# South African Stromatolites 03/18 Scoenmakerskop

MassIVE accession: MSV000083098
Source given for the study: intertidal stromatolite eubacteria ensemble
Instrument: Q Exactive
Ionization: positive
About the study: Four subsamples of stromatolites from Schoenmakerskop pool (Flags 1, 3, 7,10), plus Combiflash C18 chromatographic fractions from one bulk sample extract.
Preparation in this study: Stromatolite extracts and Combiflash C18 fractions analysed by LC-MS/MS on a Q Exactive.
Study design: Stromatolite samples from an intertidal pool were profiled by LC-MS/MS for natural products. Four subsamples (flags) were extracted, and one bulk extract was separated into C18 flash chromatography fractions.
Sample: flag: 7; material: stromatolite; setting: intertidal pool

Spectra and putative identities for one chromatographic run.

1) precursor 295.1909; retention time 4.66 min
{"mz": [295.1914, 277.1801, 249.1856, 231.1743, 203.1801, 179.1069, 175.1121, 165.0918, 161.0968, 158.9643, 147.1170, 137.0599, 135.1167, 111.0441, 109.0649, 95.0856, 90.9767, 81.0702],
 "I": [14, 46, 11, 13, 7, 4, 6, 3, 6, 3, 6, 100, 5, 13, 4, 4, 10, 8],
 "ion": ["precursor", "C17H25O3+ (loss of H2O)", "C16H25O2+ (loss of CH2O2)", "C16H23O+ (loss of CH2O2 + H2O)", "C15H23+ (loss of C2H4O4)", "", "C12H15O+", "", "C11H13O+", "", "C11H15+", "C8H9O2+", "C10H15+", "C6H7O2+", "C7H9O+", "C7H11+", "", "C6H9+"]}
Interpretation: Ion formula C17H27O4+; adduct and structure open. Confidence 0.99.

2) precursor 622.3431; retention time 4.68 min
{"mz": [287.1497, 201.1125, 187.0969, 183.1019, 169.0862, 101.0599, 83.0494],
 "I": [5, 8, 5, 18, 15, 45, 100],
 "ion": ["C14H23O6+", "C10H17O4+", "C9H15O4+", "C10H15O3+", "C9H13O3+", "C5H9O2+", "C5H7O+"]}
Interpretation: Likely formula C29H48O13 ([M+NH4]+, ion C29H52NO13+). Likely class: Carboxylic acids and derivatives. Confidence 0.98.

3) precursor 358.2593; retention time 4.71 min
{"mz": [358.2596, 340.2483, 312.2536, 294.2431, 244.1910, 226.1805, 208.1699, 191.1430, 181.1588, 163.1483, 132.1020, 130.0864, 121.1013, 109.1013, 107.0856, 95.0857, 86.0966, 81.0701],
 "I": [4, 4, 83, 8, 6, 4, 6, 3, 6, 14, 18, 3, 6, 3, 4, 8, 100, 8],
 "ion": ["precursor", "C19H34NO4+ (loss of H2O)", "C18H34NO3+ (loss of CH2O2)", "C18H32NO2+ (loss of CH2O2 + H2O)", "", "", "", "C13H19O+", "C12H21O+", "C12H19+", "C6H14NO2+", "C6H12NO2+", "C9H13+", "", "C8H11+", "C7H11+", "C5H12N+", "C6H9+"]}
Interpretation: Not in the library, but it fragments like 3-hydroxylauroyl leucine (CCCCCCCCCC(O)CC(=O)NC(CC(C)C)C(=O)O) offset by +27.9949 = +CO. That gives C19H35NO5 ([M+H]+). Treat the relationship as a lead only.

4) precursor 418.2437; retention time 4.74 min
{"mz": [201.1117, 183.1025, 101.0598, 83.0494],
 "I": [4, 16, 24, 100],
 "ion": ["", "C10H15O3+", "C5H9O2+", "C5H7O+"]}
Interpretation: Likely formula C20H32O8 ([M+NH4]+, ion C20H36NO8+). Confidence 0.97.
Chance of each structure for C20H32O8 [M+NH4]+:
CCC1CC(=O)OC(CC)CC(=O)OC(CC)CC(=O)OC(CC)CC(=O)O1 41%
(AA-BD)2 cylic, O=C1CCCCC(=O)OCCCCOC(=O)CCCCC(=O)OCCCCO1 4%
other 55%

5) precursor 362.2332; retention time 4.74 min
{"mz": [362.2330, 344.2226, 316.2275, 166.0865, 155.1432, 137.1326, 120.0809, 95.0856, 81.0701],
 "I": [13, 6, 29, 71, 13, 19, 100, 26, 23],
 "ion": ["precursor", "C21H30NO3+ (loss of H2O)", "C20H30NO2+ (loss of CH2O2)", "C9H12NO2+", "", "", "C8H10N+", "C7H11+", "C6H9+"]}
Interpretation: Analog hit: 3-hydroxyundecanoyl phenylalanine | CCCCCCCCC(O)CC(=O)NC(Cc1ccccc1)C(=O)O | [M+H]+ | delta +12.0000 | +C. Likely C21H31NO4, observed as [M+H]+. Treat the relationship as a lead only.

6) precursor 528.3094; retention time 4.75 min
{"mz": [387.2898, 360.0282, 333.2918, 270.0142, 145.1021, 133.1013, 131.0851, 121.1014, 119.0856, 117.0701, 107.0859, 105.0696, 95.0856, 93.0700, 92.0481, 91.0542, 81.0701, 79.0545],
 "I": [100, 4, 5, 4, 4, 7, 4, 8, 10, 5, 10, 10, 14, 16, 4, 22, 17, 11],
 "ion": ["C25H39O3+", "", "", "", "C11H13+", "C10H13+", "C10H11+", "C9H13+", "C9H11+", "C9H9+", "C8H11+", "C8H9+", "C7H11+", "C7H9+", "", "C7H7+", "C6H9+", "C6H7+"]}
Interpretation: lysophosphatidylethanolamine; LPE 22:5; C27H46NO7P; [M+H]+.

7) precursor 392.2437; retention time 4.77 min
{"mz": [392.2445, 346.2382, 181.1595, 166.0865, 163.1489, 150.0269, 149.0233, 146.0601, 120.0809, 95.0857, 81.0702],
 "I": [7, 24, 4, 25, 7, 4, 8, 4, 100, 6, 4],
 "ion": ["precursor", "C21H32NO3+ (loss of CH2O2)", "", "C9H12NO2+", "C12H19+", "", "C8H5O3+", "", "C8H10N+", "C7H11+", "C6H9+"]}
Interpretation: Likely formula C22H33NO5 ([M+H]+, ion C22H34NO5+). Likely class: Carboxylic acids and derivatives. Confidence 0.96.
Chance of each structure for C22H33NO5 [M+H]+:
O=C(O)CCCCCCCCCCCC(=O)NC(Cc1ccccc1)C(=O)O (in silico) 12%
other 88%

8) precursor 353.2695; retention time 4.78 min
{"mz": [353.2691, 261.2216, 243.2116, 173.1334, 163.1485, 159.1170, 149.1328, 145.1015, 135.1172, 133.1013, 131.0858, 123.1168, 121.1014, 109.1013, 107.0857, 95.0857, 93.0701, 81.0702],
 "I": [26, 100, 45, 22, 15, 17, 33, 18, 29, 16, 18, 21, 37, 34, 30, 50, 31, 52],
 "ion": ["precursor", "C18H29O+ (loss of C3H8O3)", "C18H27+", "C13H17+", "C12H19+", "C12H15+", "C11H17+", "C11H13+", "C10H15+", "C10H13+", "C10H11+", "C9H15+", "C9H13+", "C8H13+", "C8H11+", "C7H11+", "C7H9+", "C6H9+"]}
Interpretation: Ion formula C21H37O4+; adduct and structure open. Likely class: Fatty Acyls. Confidence 1.00.

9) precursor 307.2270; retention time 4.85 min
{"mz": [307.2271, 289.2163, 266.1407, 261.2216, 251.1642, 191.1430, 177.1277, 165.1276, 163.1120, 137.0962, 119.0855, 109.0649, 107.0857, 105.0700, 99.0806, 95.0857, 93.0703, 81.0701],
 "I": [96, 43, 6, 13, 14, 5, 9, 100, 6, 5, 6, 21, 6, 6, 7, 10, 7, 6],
 "ion": ["precursor", "C19H29O2+ (loss of H2O)", "", "C18H29O+ (loss of CH2O2)", "C15H23O3+ (loss of C4H8)", "C13H19O+", "C12H17O+", "C11H17O+", "C11H15O+", "C9H13O+", "C9H11+", "C7H9O+", "C8H11+", "C8H9+", "C6H11O+", "C7H11+", "C7H9+", "C6H9+"]}
Interpretation: Ion formula C19H31O3+; adduct and structure open. Confidence 1.00.

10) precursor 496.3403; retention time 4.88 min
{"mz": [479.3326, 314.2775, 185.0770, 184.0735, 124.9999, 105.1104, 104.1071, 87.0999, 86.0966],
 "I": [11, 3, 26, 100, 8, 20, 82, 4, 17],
 "ion": ["", "", "", "C5H15NO4P+", "C2H6O4P+", "", "C5H14NO+", "", "C5H12N+"]}
Interpretation: LPC 16:0, C24H50NO7P, [M+H]+; lysophosphatidylcholine by its class-specific fragments. The spectrum gives chain length, not branching or attachment site.

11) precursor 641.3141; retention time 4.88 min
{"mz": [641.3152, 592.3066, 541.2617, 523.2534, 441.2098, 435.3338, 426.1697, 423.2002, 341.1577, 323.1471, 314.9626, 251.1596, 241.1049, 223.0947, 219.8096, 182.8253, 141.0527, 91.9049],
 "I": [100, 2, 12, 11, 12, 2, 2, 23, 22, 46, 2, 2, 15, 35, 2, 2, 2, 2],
 "ion": ["precursor", "", "C25H42NaO11+", "", "C20H34NaO9+", "C23H47O7+", "", "", "C15H26NaO7+", "C15H24NaO6+", "", "", "C10H18NaO5+", "C10H16NaO4+", "", "", "", ""]}
Interpretation: Likely formula C30H50O13 ([M+Na]+, ion C30H50NaO13+). Likely class: Carboxylic acids and derivatives. Confidence 0.97.

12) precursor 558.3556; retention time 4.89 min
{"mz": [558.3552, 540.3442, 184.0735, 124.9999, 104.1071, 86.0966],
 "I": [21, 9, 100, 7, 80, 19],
 "ion": ["precursor", "C29H51NO6P+ (loss of H2O)", "C5H15NO4P+", "C2H6O4P+", "C5H14NO+", "C5H12N+"]}
Interpretation: [M+H]+ of LPC 21:4, C29H52NO7P (rule-based lipid annotation).

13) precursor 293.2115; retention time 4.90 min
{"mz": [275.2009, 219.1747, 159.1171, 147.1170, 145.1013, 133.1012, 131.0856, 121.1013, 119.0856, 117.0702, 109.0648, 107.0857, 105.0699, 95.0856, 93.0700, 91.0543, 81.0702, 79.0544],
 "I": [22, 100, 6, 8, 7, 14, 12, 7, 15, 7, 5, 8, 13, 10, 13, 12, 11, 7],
 "ion": ["C18H27O2+ (loss of H2O)", "C15H23O+ (loss of C3H6O2)", "C12H15+", "C11H15+", "C11H13+", "C10H13+", "C10H11+", "C9H13+", "C9H11+", "C9H9+", "C7H9O+", "C8H11+", "C8H9+", "C7H11+", "C7H9+", "C7H7+", "C6H9+", "C6H7+"]}
Interpretation: Ion formula C18H29O3+; adduct and structure open. Confidence 1.00.

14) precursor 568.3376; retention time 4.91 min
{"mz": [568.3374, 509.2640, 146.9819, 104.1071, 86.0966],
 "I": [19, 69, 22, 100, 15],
 "ion": ["precursor", "C25H43NaO7P+ (loss of C3H9N)", "C2H5NaO4P+", "C5H14NO+", "C5H12N+"]}
Interpretation: Likely formula C28H52NO7P ([M+Na]+, ion C28H52NNaO7P+). Likely class: Glycerophospholipids. Confidence 0.94.

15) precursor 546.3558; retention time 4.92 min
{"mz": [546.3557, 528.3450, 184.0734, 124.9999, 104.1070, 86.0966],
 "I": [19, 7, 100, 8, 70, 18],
 "ion": ["precursor", "C28H51NO6P+ (loss of H2O)", "C5H15NO4P+", "C2H6O4P+", "C5H14NO+", "C5H12N+"]}
Interpretation: Fragments are those of a lysophosphatidylcholine. Mass fits LPC 20:3, C28H52NO7P, as [M+H]+.

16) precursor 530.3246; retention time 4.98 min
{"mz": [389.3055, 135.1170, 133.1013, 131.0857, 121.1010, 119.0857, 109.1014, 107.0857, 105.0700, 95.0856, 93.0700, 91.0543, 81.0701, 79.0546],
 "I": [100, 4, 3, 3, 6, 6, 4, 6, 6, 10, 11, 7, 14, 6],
 "ion": ["C25H41O3+", "", "", "", "C9H13+", "C9H11+", "", "C8H11+", "C8H9+", "C7H11+", "C7H9+", "C7H7+", "C6H9+", "C6H7+"]}
Interpretation: Fragments are those of a lysophosphatidylethanolamine. Mass fits LPE 22:4, C27H48NO7P, as [M+H]+.

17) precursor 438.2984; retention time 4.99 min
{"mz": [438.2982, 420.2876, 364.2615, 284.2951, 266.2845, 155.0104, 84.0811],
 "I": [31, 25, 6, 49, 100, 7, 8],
 "ion": ["precursor", "C21H43NO5P+ (loss of H2O)", "C18H39NO4P+ (loss of C3H6O2)", "C18H38NO+", "C18H36N+", "C3H8O5P+", "C5H10N+"]}
Interpretation: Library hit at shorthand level: LPE O-16:1 | C21H44NO6P | [M+H]+. Double-bond position and branching are not determined.

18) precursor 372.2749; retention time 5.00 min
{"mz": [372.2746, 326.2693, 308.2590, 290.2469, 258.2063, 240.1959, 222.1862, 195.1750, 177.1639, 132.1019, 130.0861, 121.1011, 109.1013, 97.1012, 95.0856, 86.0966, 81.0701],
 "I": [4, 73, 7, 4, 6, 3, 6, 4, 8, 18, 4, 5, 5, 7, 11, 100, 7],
 "ion": ["precursor", "C19H36NO3+ (loss of CH2O2)", "C19H34NO2+ (loss of CH2O2 + H2O)", "", "C14H28NO3+", "", "C14H24NO+", "C13H23O+", "C13H21+", "C6H14NO2+", "C6H12NO2+", "C9H13+", "C8H13+", "C7H13+", "C7H11+", "C5H12N+", "C6H9+"]}
Interpretation: Likely formula C20H37NO5 ([M+H]+, ion C20H38NO5+). Likely class: Carboxylic acids and derivatives. Confidence 0.99.
Chance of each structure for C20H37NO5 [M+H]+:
CC(C)CC(NC(=O)CCCCCCCCCCCCC(=O)O)C(=O)O (in silico) 11%
CCC(C)C(NC(=O)CCCCCCCCCCCCC(=O)O)C(=O)O (in silico) 10%
other 79%

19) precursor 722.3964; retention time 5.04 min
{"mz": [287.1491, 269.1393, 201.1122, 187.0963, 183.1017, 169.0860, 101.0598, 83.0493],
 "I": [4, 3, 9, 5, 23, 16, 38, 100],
 "ion": ["", "", "C10H17O4+", "C9H15O4+", "C10H15O3+", "C9H13O3+", "C5H9O2+", "C5H7O+"]}
Interpretation: Likely formula C34H56O15 ([M+NH4]+, ion C34H60NO15+). Likely class: Carboxylic acids and derivatives. Confidence 0.94.

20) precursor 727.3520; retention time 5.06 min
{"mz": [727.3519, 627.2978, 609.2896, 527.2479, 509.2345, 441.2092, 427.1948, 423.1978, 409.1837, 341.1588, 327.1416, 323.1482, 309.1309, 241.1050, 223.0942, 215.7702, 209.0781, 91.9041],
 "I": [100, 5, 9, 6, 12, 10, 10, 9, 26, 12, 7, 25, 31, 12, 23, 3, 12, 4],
 "ion": ["precursor", "C29H48NaO13+", "", "", "C24H38NaO10+", "C20H34NaO9+", "C19H32NaO9+", "C20H32NaO8+", "C19H30NaO8+", "", "C14H24NaO7+", "", "C14H22NaO6+", "C10H18NaO5+", "C10H16NaO4+", "", "C9H14NaO4+", ""]}
Interpretation: Likely formula C34H56O15 ([M+Na]+, ion C34H56NaO15+). Likely class: Carboxylic acids and derivatives. Confidence 0.95.

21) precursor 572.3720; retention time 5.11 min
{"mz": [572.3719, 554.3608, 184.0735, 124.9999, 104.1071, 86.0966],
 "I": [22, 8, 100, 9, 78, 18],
 "ion": ["precursor", "C30H53NO6P+ (loss of H2O)", "C5H15NO4P+", "C2H6O4P+", "C5H14NO+", "C5H12N+"]}
Interpretation: LPC 22:4, C30H54NO7P, [M+H]+; lysophosphatidylcholine by its class-specific fragments.

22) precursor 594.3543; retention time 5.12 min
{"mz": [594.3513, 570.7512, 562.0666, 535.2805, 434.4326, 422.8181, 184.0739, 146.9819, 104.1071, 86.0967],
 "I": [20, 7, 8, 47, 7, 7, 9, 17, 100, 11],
 "ion": ["precursor", "", "", "C27H45NaO7P+ (loss of C3H9N)", "", "", "", "C2H5NaO4P+", "C5H14NO+", "C5H12N+"]}
Interpretation: Likely formula C30H54NO7P ([M+Na]+, ion C30H54NNaO7P+). Likely class: Glycerophospholipids. Confidence 0.96.

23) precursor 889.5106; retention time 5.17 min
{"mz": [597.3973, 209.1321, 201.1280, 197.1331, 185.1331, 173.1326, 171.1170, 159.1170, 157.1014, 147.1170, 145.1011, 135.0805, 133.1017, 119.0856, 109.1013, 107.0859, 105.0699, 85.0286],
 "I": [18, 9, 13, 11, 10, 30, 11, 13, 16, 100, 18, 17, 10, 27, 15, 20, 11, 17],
 "ion": ["", "C16H17+", "C14H17O+", "C15H17+", "C14H17+", "C13H17+", "C13H15+", "C12H15+", "C12H13+", "C11H15+", "C11H13+", "C9H11O+", "C10H13+", "C9H11+", "C8H13+", "C8H11+", "C8H9+", "C4H5O2+"]}
Interpretation: Likely formula C52H72O12 ([M+H]+, ion C52H73O12+). Confidence 0.97.
Chance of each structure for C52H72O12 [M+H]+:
astaxanthin dirhamnoside, CC(C=CC=C(C)C=CC1=C(C)C(=O)C(OC2OC(C)C(O)C(O)C2O)CC1(C)C)=CC=CC=C(C)C=CC=C(C)C=CC1=C(C)C(=O)C(OC2OC(C)C(O)C(O)C2O)CC1(C)C 19%
other 81%

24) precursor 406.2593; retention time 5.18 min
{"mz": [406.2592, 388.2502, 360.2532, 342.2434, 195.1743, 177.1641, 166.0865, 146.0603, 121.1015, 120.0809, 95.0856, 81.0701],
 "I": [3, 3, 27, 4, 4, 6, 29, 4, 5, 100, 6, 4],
 "ion": ["precursor", "C23H34NO4+ (loss of H2O)", "C22H34NO3+ (loss of CH2O2)", "C22H32NO2+ (loss of CH2O2 + H2O)", "", "", "C9H12NO2+", "C9H8NO+", "C9H13+", "C8H10N+", "C7H11+", "C6H9+"]}
Interpretation: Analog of 3-hydroxytetradecanoyl phenylalanine (CCCCCCCCCCCC(O)CC(=O)NC(Cc1ccccc1)C(=O)O); mass difference +13.9793, +O -H2. Likely C23H35NO5, observed as [M+H]+. Likely change: CH2 oxidized to a carbonyl. The scaffold is a hypothesis.

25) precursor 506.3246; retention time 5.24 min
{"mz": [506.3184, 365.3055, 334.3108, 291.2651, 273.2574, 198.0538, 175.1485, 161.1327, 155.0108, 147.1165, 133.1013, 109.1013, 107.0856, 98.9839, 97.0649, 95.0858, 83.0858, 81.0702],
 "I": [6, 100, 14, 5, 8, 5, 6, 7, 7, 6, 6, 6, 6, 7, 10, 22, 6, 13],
 "ion": ["", "C23H41O3+", "C22H40NO+", "", "C20H33+", "C5H13NO5P+", "C13H19+", "C12H17+", "C3H8O5P+", "C11H15+", "C10H13+", "C8H13+", "C8H11+", "H4O4P+", "C6H9O+", "C7H11+", "C6H11+", "C6H9+"]}
Interpretation: LPE 20:2, C25H48NO7P, [M+H]+; lysophosphatidylethanolamine by its class-specific fragments. The chain is known only by its carbons and double bonds.

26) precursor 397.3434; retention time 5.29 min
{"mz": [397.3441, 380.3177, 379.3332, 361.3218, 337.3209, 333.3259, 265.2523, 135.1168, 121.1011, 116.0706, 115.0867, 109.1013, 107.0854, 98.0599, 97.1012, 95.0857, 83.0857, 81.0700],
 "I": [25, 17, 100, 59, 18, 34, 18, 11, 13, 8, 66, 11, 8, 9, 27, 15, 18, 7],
 "ion": ["precursor", "C23H42NO3+ (loss of NH3)", "C23H43N2O2+ (loss of H2O)", "C23H41N2O+ (loss of 2 H2O)", "C21H41N2O+ (loss of C2H4O2)", "C22H41N2+ (loss of CH2O2 + H2O)", "C18H33O+", "C10H15+", "C9H13+", "C5H10NO2+", "C5H11N2O+", "C8H13+", "C8H11+", "C5H8NO+", "C7H13+", "C7H11+", "C6H11+", "C6H9+"]}
Interpretation: Likely formula C23H44N2O3 ([M+H]+, ion C23H45N2O3+). Likely class: Carboxylic acids and derivatives. Confidence 0.81.

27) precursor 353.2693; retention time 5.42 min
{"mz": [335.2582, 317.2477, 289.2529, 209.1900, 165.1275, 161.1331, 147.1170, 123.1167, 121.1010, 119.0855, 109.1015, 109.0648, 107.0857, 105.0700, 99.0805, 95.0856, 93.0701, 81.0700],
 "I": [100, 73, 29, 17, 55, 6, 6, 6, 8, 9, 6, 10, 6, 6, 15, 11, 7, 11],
 "ion": ["C21H35O3+ (loss of H2O)", "C21H33O2+ (loss of 2 H2O)", "C20H33O+ (loss of CH2O2 + H2O)", "", "C11H17O+", "C12H17+", "C11H15+", "C9H15+", "C9H13+", "C9H11+", "C8H13+", "", "C8H11+", "C8H9+", "C6H11O+", "C7H11+", "C7H9+", "C6H9+"]}
Interpretation: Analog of FA 18:2;O; mass difference +56.0262, +C3H4O. Likely C21H36O4, observed as [M+H]+. The scaffold is a hypothesis.

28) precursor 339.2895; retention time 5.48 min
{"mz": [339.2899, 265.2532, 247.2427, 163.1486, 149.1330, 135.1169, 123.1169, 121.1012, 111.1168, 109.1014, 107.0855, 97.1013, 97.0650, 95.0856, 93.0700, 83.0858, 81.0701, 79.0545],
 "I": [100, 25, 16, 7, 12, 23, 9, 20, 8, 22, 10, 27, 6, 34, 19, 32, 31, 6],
 "ion": ["precursor", "C18H33O+ (loss of C3H6O2)", "C18H31+ (loss of C3H8O3)", "C12H19+", "C11H17+", "C10H15+", "C9H15+", "C9H13+", "C8H15+", "C8H13+", "C8H11+", "C7H13+", "C6H9O+", "C7H11+", "C7H9+", "C6H11+", "C6H9+", "C6H7+"]}
Interpretation: Ion formula C21H39O3+; adduct and structure open. Likely class: Glycerolipids. Confidence 1.00.

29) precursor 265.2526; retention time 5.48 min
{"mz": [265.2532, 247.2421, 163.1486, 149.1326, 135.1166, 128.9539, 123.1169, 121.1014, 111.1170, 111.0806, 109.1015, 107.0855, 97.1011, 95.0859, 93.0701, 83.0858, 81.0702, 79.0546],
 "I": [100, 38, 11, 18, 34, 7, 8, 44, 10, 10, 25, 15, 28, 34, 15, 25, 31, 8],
 "ion": ["precursor", "C18H31+ (loss of H2O)", "C12H19+", "C11H17+", "C10H15+", "", "C9H15+", "C9H13+", "C8H15+", "C7H11O+", "C8H13+", "C8H11+", "C7H13+", "C7H11+", "C7H9+", "C6H11+", "C6H9+", "C6H7+"]}
Interpretation: Ion formula C18H33O+; adduct and structure open. Likely class: Fatty Acyls. Confidence 1.00.
